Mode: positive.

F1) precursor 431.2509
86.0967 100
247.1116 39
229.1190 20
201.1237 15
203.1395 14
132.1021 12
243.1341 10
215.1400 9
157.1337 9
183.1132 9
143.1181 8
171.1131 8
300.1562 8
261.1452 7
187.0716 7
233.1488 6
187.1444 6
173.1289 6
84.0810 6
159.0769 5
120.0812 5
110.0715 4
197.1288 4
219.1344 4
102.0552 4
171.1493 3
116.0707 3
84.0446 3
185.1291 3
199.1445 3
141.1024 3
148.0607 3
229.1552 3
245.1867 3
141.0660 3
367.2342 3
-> C19H35N4O7+; most likely C19H34N4O7 as [M+H]+. No structure assigned. Retention 129 s.
Peak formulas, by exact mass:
84.0810 = C5H10N+
86.0967 = C5H12N+
120.0812 = C8H10N+
132.1021 = C6H14NO2+
143.1181 = C7H15N2O+
157.1337 = C8H17N2O+
159.0769 = C6H11N2O3+
171.1131 = C8H15N2O2+
173.1289 = C8H17N2O2+
183.1132 = C9H15N2O2+
187.0716 = C7H11N2O4+
187.1444 = C9H19N2O2+
201.1237 = C9H17N2O3+
203.1395 = C9H19N2O3+
215.1400 = C10H19N2O3+
229.1190 = C10H17N2O4+
243.1341 = C11H19N2O4+ loss of C8H16N2O3
261.1452 = C11H21N2O5+ loss of C8H14N2O2
300.1562 = C13H22N3O5+ loss of C6H13NO2

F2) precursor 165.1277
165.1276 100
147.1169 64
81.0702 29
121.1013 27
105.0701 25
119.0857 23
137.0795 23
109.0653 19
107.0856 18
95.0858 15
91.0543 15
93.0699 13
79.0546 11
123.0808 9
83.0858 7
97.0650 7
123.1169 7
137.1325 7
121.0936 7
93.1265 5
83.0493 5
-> Ion formula C11H17O+; adduct and structure open. Possibly formed in the source. Retention 158 s.
Peak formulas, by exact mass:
79.0546 = C6H7+ loss of C5H10O
81.0702 = C6H9+ loss of C5H8O
83.0493 = C5H7O+ loss of C6H10
83.0858 = C6H11+ loss of C5H6O
91.0543 = C7H7+ loss of C4H10O
93.0699 = C7H9+ loss of C4H8O
95.0858 = C7H11+ loss of C4H6O
97.0650 = C6H9O+ loss of C5H8
105.0701 = C8H9+ loss of C3H8O
107.0856 = C8H11+ loss of C3H6O
109.0653 = C7H9O+ loss of C4H8
119.0857 = C9H11+ loss of C2H6O
121.1013 = C9H13+ loss of C2H4O
123.0808 = C8H11O+ loss of C3H6
123.1169 = C9H15+ loss of C2H2O
137.1325 = C10H17+ loss of CO
147.1169 = C11H15+ loss of H2O
165.1276 = C11H17O+ precursor

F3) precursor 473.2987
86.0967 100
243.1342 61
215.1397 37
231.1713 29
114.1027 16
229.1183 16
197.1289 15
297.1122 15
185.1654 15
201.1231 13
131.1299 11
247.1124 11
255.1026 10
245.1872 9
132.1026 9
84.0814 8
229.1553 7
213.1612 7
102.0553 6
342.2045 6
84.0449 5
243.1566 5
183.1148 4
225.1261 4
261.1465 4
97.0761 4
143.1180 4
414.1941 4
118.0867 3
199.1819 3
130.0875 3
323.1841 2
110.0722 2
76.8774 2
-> C22H41N4O7+; most likely C22H40N4O7 as [M+H]+. No structure assigned. Retention 137 s.
Peak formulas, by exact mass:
84.0449 = C4H6NO+
84.0814 = C5H10N+
86.0967 = C5H12N+
102.0553 = C4H8NO2+
114.1027 = C5H12N3+
131.1299 = C5H15N4+
132.1026 = C6H14NO2+
185.1654 = C10H21N2O+
197.1289 = C10H17N2O2+
201.1231 = C9H17N2O3+
215.1397 = C10H19N2O3+
229.1183 = C10H17N2O4+
229.1553 = C11H21N2O3+
231.1713 = C11H23N2O3+
243.1342 = C11H19N2O4+
245.1872 = C12H25N2O3+
247.1124 = C18H15O+
255.1026 = C16H15O3+

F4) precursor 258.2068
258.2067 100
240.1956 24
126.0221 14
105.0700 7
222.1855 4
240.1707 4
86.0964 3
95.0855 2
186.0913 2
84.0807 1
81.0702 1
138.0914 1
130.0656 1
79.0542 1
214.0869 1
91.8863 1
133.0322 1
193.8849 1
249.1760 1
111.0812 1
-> Ion formula C14H28NO3+; adduct and structure open. Retention 132 s.
Peak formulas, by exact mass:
79.0542 = C6H7+ loss of C8H21NO3
81.0702 = C6H9+ loss of C8H19NO3
84.0807 = C5H10N+ loss of C9H18O3
86.0964 = C5H12N+ loss of C9H16O3
95.0855 = C7H11+ loss of C7H17NO3
105.0700 = C8H9+ loss of C6H19NO3
138.0914 = C8H12NO+ loss of C6H16O2
222.1855 = C14H24NO+ loss of 2 H2O
240.1956 = C14H26NO2+ loss of H2O
258.2067 = C14H28NO3+ precursor
Possible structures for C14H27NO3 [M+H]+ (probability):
CC1NC(CCCCCCCC(=O)O)CCC1O 0.21
none of these 0.79

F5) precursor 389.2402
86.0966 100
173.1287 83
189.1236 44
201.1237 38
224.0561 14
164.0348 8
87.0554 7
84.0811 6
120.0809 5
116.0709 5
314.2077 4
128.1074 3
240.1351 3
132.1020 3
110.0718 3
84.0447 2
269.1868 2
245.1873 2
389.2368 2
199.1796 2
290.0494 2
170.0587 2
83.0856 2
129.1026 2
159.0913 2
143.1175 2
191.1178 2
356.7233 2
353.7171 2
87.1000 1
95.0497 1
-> C17H33N4O6+; most likely C17H32N4O6 as [M+H]+. No structure assigned. Class: Polypeptides. Retention 129 s.
Peak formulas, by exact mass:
84.0811 = C5H10N+
86.0966 = C5H12N+
87.0554 = C3H7N2O+
116.0709 = C5H10NO2+
120.0809 = C8H10N+
164.0348 = C8H6NO3+
173.1287 = C8H17N2O2+
189.1236 = C8H17N2O3+
201.1237 = C9H17N2O3+ loss of C8H16N2O3
314.2077 = C15H28N3O4+ loss of C2H5NO2
389.2368 = C17H33N4O6+ precursor
Possible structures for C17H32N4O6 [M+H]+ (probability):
CC(C)CC(NC(=O)C(N)CO)C(=O)NC(CC(C)C)C(=O)NCC(=O)O (in silico) 0.12
CCC(C)C(NC(=O)C(N)CO)C(=O)NC(CC(C)C)C(=O)NCC(=O)O (in silico) 0.03
none of these 0.85

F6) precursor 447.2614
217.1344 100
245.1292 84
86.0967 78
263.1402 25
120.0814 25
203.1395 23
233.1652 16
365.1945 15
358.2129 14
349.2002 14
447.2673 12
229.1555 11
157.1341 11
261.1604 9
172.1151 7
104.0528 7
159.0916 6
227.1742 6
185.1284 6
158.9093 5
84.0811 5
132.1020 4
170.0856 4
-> C23H35N4O5+; most likely C23H34N4O5 as [M+H]+. No structure assigned. Class: Polypeptides. Retention 136 s.
Peak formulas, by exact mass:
84.0811 = C5H10N+
86.0967 = C5H12N+
120.0814 = C8H10N+
132.1020 = C6H14NO2+
157.1341 = C8H17N2O+
159.0916 = C10H11N2+
185.1284 = C9H17N2O2+
203.1395 = C9H19N2O3+
217.1344 = C13H17N2O+
229.1555 = C11H21N2O3+
233.1652 = C14H21N2O+
245.1292 = C14H17N2O2+
261.1604 = C15H21N2O2+ loss of C8H14N2O3
263.1402 = C14H19N2O3+ loss of C9H16N2O2
349.2002 = C18H27N3O4+•
358.2129 = C20H28N3O3+ loss of C3H7NO2
365.1945 = C18H27N3O5+•
Possible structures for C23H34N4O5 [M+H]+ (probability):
CC(C)CC(NC(=O)C(Cc1ccccc1)NC(=O)C1CCCN1)C(=O)NC(C)C(=O)O (in silico) 0.09
CCC(C)C(NC(=O)C(Cc1ccccc1)NC(=O)C1CCCN1)C(=O)NC(C)C(=O)O (in silico) 0.05
none of these 0.86

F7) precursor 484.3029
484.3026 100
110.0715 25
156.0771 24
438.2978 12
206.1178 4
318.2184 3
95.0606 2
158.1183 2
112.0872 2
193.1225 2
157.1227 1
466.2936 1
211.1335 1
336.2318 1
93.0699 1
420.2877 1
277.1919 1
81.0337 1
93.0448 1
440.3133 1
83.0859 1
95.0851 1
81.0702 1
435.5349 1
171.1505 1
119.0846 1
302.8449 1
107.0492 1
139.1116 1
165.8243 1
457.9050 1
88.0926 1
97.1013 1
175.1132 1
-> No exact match. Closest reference: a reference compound, CCCCCCCCCCCC(=O)NC(Cc1c[nH]cn1)C(=O)O ([M+H]+ 338.2438), shifted by +146.0579 (+C6H10O4). Ion C24H42N3O7+, neutral C24H41N3O7. The formula is firmer than the structure. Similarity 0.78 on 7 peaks. Retention 157 s.
Peak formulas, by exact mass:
81.0702 = C6H9+
93.0448 = C5H5N2+
95.0606 = C5H7N2+
95.0851 = C7H11+
110.0715 = C5H8N3+
112.0872 = C5H10N3+
156.0771 = C6H10N3O2+
438.2978 = C23H40N3O5+ loss of CH2O2
484.3026 = C24H42N3O7+ precursor

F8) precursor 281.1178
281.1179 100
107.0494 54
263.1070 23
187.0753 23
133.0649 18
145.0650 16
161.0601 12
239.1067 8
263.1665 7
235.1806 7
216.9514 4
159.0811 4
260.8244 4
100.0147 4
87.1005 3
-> Ion formula C18H17O3+; adduct and structure open. Retention 155 s.
Peak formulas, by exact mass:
107.0494 = C7H7O+ loss of C11H10O2
133.0649 = C9H9O+ loss of C9H8O2
145.0650 = C10H9O+ loss of C8H8O2
159.0811 = C11H11O+ loss of C7H6O2
161.0601 = C10H9O2+ loss of C8H8O
187.0753 = C12H11O2+ loss of C6H6O
239.1067 = C16H15O2+ loss of C2H2O
263.1070 = C18H15O2+ loss of H2O
281.1179 = C18H17O3+ precursor

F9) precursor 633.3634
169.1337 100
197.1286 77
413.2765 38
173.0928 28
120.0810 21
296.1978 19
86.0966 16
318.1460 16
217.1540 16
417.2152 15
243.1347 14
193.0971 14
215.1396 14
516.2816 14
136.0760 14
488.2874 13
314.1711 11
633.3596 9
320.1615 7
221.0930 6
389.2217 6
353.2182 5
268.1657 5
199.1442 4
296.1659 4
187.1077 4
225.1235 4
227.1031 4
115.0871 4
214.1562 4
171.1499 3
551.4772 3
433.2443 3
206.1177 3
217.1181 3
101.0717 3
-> C31H49N6O8+; most likely C31H48N6O8 as [M+H]+. No structure assigned. Class: Polypeptides. Retention 137 s.
Peak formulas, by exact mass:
86.0966 = C5H12N+
120.0810 = C8H10N+
136.0760 = C8H10NO+
169.1337 = C9H17N2O+
173.0928 = C7H13N2O3+
187.1077 = C8H15N2O3+
193.0971 = C10H13N2O2+
197.1286 = C10H17N2O2+
199.1442 = C10H19N2O2+
215.1396 = C10H19N2O3+
221.0930 = C11H13N2O3+
225.1235 = C11H17N2O3+
268.1657 = C13H22N3O3+
296.1659 = C19H22NO2+
296.1978 = C15H26N3O3+
314.1711 = C14H24N3O5+
318.1460 = C16H20N3O4+
320.1615 = C16H22N3O4+
413.2765 = C20H37N4O5+
488.2874 = C25H38N5O5+ loss of C6H11NO3
516.2816 = C26H38N5O6+ loss of C5H11NO2
633.3596 = C31H49N6O8+ precursor
Possible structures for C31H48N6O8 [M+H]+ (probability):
CC(C)C(NC(=O)C(NC(=O)C(NC(=O)C1CCCN1C(=O)C(Cc1ccc(O)cc1)NC(=O)CN)C(C)C)C(C)C)C(=O)O (in silico) 0.20
none of these 0.80

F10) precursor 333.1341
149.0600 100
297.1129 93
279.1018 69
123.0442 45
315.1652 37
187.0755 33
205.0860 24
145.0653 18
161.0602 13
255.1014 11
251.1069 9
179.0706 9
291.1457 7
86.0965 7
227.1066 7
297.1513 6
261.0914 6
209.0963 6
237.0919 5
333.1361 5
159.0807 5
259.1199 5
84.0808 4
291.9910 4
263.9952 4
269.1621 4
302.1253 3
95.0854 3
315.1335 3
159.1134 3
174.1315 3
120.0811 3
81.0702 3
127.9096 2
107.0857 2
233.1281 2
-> Ion formula C18H21O6+; adduct and structure open. Retention 135 s.
Peak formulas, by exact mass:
123.0442 = C7H7O2+
145.0653 = C10H9O+ loss of C8H12O5
149.0600 = C9H9O2+ loss of C9H12O4
159.0807 = C11H11O+ loss of C7H10O5
161.0602 = C10H9O2+ loss of C8H12O4
179.0706 = C10H11O3+ loss of C8H10O3
187.0755 = C12H11O2+ loss of C6H10O4
205.0860 = C12H13O3+ loss of C6H8O3
209.0963 = C15H13O+ loss of C3H8O5
227.1066 = C15H15O2+ loss of C3H6O4
237.0919 = C16H13O2+ loss of C2H8O4
251.1069 = C17H15O2+ loss of CH6O4
255.1014 = C16H15O3+ loss of C2H6O3
261.0914 = C18H13O2+ loss of H8O4
279.1018 = C18H15O3+ loss of 3 H2O
297.1129 = C18H17O4+ loss of 2 H2O
333.1361 = C18H21O6+ precursor

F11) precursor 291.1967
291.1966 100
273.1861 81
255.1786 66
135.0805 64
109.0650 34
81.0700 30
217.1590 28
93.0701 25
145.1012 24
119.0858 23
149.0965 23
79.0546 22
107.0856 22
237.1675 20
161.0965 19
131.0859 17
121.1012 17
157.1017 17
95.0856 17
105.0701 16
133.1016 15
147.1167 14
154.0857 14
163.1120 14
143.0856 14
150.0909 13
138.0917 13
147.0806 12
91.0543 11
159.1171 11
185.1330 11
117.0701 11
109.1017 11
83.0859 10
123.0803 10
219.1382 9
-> Ion formula C18H27O3+; adduct and structure open. Retention 140 s.
Peak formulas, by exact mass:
79.0546 = C6H7+
81.0700 = C6H9+
83.0859 = C6H11+
91.0543 = C7H7+
93.0701 = C7H9+ loss of C11H18O3
95.0856 = C7H11+ loss of C11H16O3
105.0701 = C8H9+ loss of C10H18O3
107.0856 = C8H11+ loss of C10H16O3
109.0650 = C7H9O+ loss of C11H18O2
109.1017 = C8H13+ loss of C10H14O3
117.0701 = C9H9+ loss of C9H18O3
119.0858 = C9H11+ loss of C9H16O3
121.1012 = C9H13+ loss of C9H14O3
123.0803 = C8H11O+ loss of C10H16O2
131.0859 = C10H11+ loss of C8H16O3
133.1016 = C10H13+ loss of C8H14O3
135.0805 = C9H11O+ loss of C9H16O2
143.0856 = C11H11+ loss of C7H16O3
145.1012 = C11H13+ loss of C7H14O3
147.0806 = C10H11O+ loss of C8H16O2
147.1167 = C11H15+ loss of C7H12O3
149.0965 = C10H13O+ loss of C8H14O2
157.1017 = C12H13+ loss of C6H14O3
159.1171 = C12H15+ loss of C6H12O3
161.0965 = C11H13O+ loss of C7H14O2
163.1120 = C11H15O+ loss of C7H12O2
185.1330 = C14H17+ loss of C4H10O3
217.1590 = C15H21O+ loss of C3H6O2
219.1382 = C14H19O2+ loss of C4H8O
273.1861 = C18H25O2+ loss of H2O
291.1966 = C18H27O3+ precursor

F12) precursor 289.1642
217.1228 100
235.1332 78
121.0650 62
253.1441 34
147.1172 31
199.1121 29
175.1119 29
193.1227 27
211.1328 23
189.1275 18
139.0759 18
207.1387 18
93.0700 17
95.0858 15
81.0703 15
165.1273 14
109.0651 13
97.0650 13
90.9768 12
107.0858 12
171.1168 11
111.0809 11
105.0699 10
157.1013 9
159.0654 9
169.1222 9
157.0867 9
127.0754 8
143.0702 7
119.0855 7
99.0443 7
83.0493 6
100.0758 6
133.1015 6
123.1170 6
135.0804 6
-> C14H25O6+; most likely C14H24O6 as [M+H]+. No structure assigned. Retention 150 s.
Peak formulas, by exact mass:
81.0703 = C6H9+
83.0493 = C5H7O+
93.0700 = C7H9+ loss of C7H16O6
95.0858 = C7H11+ loss of C7H14O6
97.0650 = C6H9O+ loss of C8H16O5
99.0443 = C5H7O2+ loss of C9H18O4
105.0699 = C8H9+ loss of C6H16O6
107.0858 = C8H11+ loss of C6H14O6
109.0651 = C7H9O+ loss of C7H16O5
111.0809 = C7H11O+ loss of C7H14O5
119.0855 = C9H11+ loss of C5H14O6
121.0650 = C8H9O+ loss of C6H16O5
123.1170 = C9H15+ loss of C5H10O6
127.0754 = C7H11O2+ loss of C7H14O4
133.1015 = C10H13+ loss of C4H12O6
135.0804 = C9H11O+ loss of C5H14O5
139.0759 = C8H11O2+ loss of C6H14O4
143.0702 = C7H11O3+ loss of C7H14O3
147.1172 = C11H15+ loss of C3H10O6
157.0867 = C8H13O3+ loss of C6H12O3
157.1013 = C12H13+ loss of C2H12O6
159.0654 = C7H11O4+ loss of C7H14O2
165.1273 = C11H17O+ loss of C3H8O5
169.1222 = C10H17O2+ loss of C4H8O4
171.1168 = C13H15+ loss of CH10O6
175.1119 = C12H15O+ loss of C2H10O5
189.1275 = C13H17O+ loss of CH8O5
193.1227 = C12H17O2+ loss of C2H8O4
199.1121 = C14H15O+ loss of H10O5
207.1387 = C13H19O2+ loss of CH6O4
211.1328 = C12H19O3+ loss of C2H6O3
217.1228 = C14H17O2+ loss of H8O4
235.1332 = C14H19O3+ loss of 3 H2O
253.1441 = C14H21O4+ loss of 2 H2O
Possible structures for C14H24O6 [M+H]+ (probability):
3,10-dihydroxy-4,9-dimethyldodec-6-enedioic acid, CC(CC=CCC(C)C(O)CC(=O)O)C(O)CC(=O)O 0.30
none of these 0.70

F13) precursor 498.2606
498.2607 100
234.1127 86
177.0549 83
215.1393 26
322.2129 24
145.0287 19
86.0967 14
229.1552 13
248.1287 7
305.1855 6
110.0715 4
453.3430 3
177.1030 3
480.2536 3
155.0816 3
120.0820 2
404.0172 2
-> Di-feruloyl-spermidine, COc1cc(C=CC(=O)NCCCCNCCCNC(=O)C=Cc2ccc(O)c(OC)c2)ccc1O or a close isomer (C27H35N3O6, [M+H]+). Class: Phenols. Retention 141 s.
Peak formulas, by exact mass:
86.0967 = C5H12N+
110.0715 = C5H8N3+
145.0287 = C9H5O2+
177.0549 = C10H9O3+
215.1393 = C10H19N2O3+
229.1552 = C11H21N2O3+
234.1127 = C13H16NO3+
248.1287 = C14H18NO3+
305.1855 = C17H25N2O3+ loss of C10H11NO3
322.2129 = C17H28N3O3+ loss of C10H8O3
498.2607 = C27H36N3O6+ precursor
Possible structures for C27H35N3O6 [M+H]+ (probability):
Di-feruloyl-spermidine, COc1cc(C=CC(=O)NCCCCNCCCNC(=O)C=Cc2ccc(O)c(OC)c2)ccc1O 0.40
COc1cc(C=CC(=O)NCCCN(CCCCN)C(=O)C=Cc2ccc(O)c(OC)c2)ccc1O 0.14
COc1cc(C=CC(=O)NCCCCN(CCCN)C(=O)C=Cc2ccc(O)c(OC)c2)ccc1O 0.10
none of these 0.36

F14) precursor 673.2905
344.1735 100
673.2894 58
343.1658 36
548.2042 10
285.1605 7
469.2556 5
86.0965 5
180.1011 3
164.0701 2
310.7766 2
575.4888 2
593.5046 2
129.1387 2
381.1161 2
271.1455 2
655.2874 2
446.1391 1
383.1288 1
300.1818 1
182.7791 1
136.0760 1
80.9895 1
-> Not annotated. Retention 150 s.

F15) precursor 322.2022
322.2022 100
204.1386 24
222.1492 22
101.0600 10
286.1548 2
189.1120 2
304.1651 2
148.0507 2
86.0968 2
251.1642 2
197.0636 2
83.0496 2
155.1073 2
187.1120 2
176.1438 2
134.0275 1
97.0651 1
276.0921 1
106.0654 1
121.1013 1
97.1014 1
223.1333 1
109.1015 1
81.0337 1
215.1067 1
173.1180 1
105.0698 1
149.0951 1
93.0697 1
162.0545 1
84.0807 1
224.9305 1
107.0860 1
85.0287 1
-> Ion formula C18H28NO4+; adduct and structure open. Retention 134 s.
Peak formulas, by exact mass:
81.0337 = C5H5O+
83.0496 = C5H7O+
86.0968 = C5H12N+
97.0651 = C6H9O+
97.1014 = C7H13+
101.0600 = C5H9O2+
106.0654 = C7H8N+
109.1015 = C8H13+
121.1013 = C9H13+
155.1073 = C9H15O2+ loss of C9H13NO2
173.1180 = C9H17O3+ loss of C9H11NO
176.1438 = C12H18N+ loss of C6H10O4
187.1120 = C13H15O+ loss of C5H13NO3
189.1120 = C9H17O4+ loss of C9H11N
204.1386 = C13H18NO+ loss of C5H10O3
222.1492 = C13H20NO2+ loss of C5H8O2
223.1333 = C13H19O3+ loss of C5H9NO
251.1642 = C15H23O3+ loss of C3H5NO
322.2022 = C18H28NO4+ precursor

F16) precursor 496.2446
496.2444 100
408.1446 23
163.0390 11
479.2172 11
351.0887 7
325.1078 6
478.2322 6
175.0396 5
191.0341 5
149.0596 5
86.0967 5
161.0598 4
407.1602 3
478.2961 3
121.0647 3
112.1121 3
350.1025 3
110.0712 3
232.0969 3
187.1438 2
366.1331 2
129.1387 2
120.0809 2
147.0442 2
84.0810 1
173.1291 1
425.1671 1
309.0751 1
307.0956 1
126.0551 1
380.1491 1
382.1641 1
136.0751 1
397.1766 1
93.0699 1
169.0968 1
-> C27H34N3O6+; most likely C27H33N3O6 as [M+H]+. No structure assigned. Retention 137 s.
Peak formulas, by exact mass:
84.0810 = C5H10N+
86.0967 = C5H12N+
93.0699 = C7H9+
110.0712 = C5H8N3+
112.1121 = C7H14N+
120.0809 = C8H10N+
121.0647 = C8H9O+
126.0551 = C6H8NO2+
129.1387 = C7H17N2+
136.0751 = C8H10NO+
147.0442 = C9H7O2+
149.0596 = C9H9O2+
161.0598 = C10H9O2+
163.0390 = C9H7O3+
169.0968 = C8H13N2O2+
173.1291 = C8H17N2O2+
175.0396 = C10H7O3+
187.1438 = C9H19N2O2+
191.0341 = C10H7O4+
232.0969 = C13H14NO3+
325.1078 = C19H17O5+ loss of C8H17N3O
350.1025 = C20H16NO5+ loss of C7H18N2O
366.1331 = C21H20NO5+ loss of C6H14N2O
380.1491 = C22H22NO5+ loss of C5H12N2O
397.1766 = C22H25N2O5+ loss of C5H9NO
407.1602 = C23H23N2O5+ loss of C4H11NO
408.1446 = C23H22NO6+ loss of C4H12N2
479.2172 = C27H31N2O6+ loss of NH3
496.2444 = C27H34N3O6+ precursor
Possible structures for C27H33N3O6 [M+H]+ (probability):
COc1ccc2cc1Oc1cc(cc(OC)c1O)C=CC(=O)NCCCCNCCCNC(=O)C=C2 0.11
COc1cc2ccc1Oc1cc(cc(OC)c1O)C=CC(=O)NCCCCNCCCNC(=O)C=C2 (in silico) 0.07
COc1cc2cc(OC)c1C=CC(=O)NCCCCNCCCNC(=O)C=Cc1ccc(O)c(c1)O2 0.05
COc1ccc2cc1Oc1cc(cc(OC)c1O)C=CC(=O)NCCCNCCCCNC(=O)C=C2 (in silico) 0.04
none of these 0.73

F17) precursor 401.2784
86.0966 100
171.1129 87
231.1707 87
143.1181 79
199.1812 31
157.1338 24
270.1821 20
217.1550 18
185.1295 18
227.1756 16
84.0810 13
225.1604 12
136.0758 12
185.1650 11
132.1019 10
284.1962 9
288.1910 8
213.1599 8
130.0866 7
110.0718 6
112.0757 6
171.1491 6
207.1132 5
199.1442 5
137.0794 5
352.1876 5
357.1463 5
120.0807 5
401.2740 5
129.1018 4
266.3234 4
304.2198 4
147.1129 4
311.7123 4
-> C19H37N4O5+; most likely C19H36N4O5 as [M+H]+. No structure assigned. Retention 131 s.
Peak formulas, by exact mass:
84.0810 = C5H10N+
86.0966 = C5H12N+
110.0718 = C5H8N3+
112.0757 = C6H10NO+
120.0807 = C8H10N+
129.1018 = C6H13N2O+
130.0866 = C6H12NO2+
132.1019 = C6H14NO2+
136.0758 = C8H10NO+
143.1181 = C7H15N2O+
157.1338 = C8H17N2O+
171.1129 = C8H15N2O2+
171.1491 = C9H19N2O+
185.1295 = C9H17N2O2+
185.1650 = C10H21N2O+
199.1442 = C10H19N2O2+
199.1812 = C11H23N2O+
207.1132 = C11H15N2O2+ loss of C8H22N2O3
213.1599 = C11H21N2O2+ loss of C8H16N2O3
217.1550 = C10H21N2O3+ loss of C9H16N2O2
225.1604 = C12H21N2O2+ loss of C7H16N2O3
227.1756 = C12H23N2O2+ loss of C7H14N2O3
231.1707 = C11H23N2O3+ loss of C8H14N2O2
270.1821 = C13H24N3O3+ loss of C6H13NO2
401.2740 = C19H37N4O5+ precursor

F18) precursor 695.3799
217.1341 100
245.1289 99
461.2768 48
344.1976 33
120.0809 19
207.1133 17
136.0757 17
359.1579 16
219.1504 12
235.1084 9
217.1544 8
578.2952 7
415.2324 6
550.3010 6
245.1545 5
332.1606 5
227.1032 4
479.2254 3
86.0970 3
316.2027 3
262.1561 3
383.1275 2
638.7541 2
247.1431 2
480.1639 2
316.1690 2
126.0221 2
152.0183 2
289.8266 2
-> C36H51N6O8+; most likely C36H50N6O8 as [M+H]+. No structure assigned. Retention 155 s.
Peak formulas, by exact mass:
120.0809 = C8H10N+
136.0757 = C8H10NO+
207.1133 = C11H15N2O2+
217.1341 = C13H17N2O+
217.1544 = C10H21N2O3+
219.1504 = C13H19N2O+
235.1084 = C12H15N2O3+
245.1289 = C14H17N2O2+
245.1545 = C16H21O2+
332.1606 = C17H22N3O4+
344.1976 = C19H26N3O3+
415.2324 = C21H35O8+
461.2768 = C24H37N4O5+
Possible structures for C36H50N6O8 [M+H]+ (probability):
CC(NC(=O)C(N)Cc1ccc(O)cc1)C(=O)N1CCCC1C(=O)NC(Cc1ccccc1)C(=O)NC(C(=O)NC(C(=O)O)C(C)C)C(C)C (in silico) 0.22
none of these 0.78

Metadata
Species: Mus musculus
Mass spectrometer: Q Exactive
Preparation in this study: Fecal extracts analysed by untargeted LC-MS/MS on a Q Exactive.
Study design: Fecal metabolomics of mice on normal chow or high-fat diet, given a bile salt hydrolase (BSH) treatment, an inactive BSH control, or a vehicle. The design tests how BSH activity and diet change the fecal metabolome.
Treatment: vehicle
Medium: normal chow diet
Material: feces
Title: BSH diet mouse fecal QE
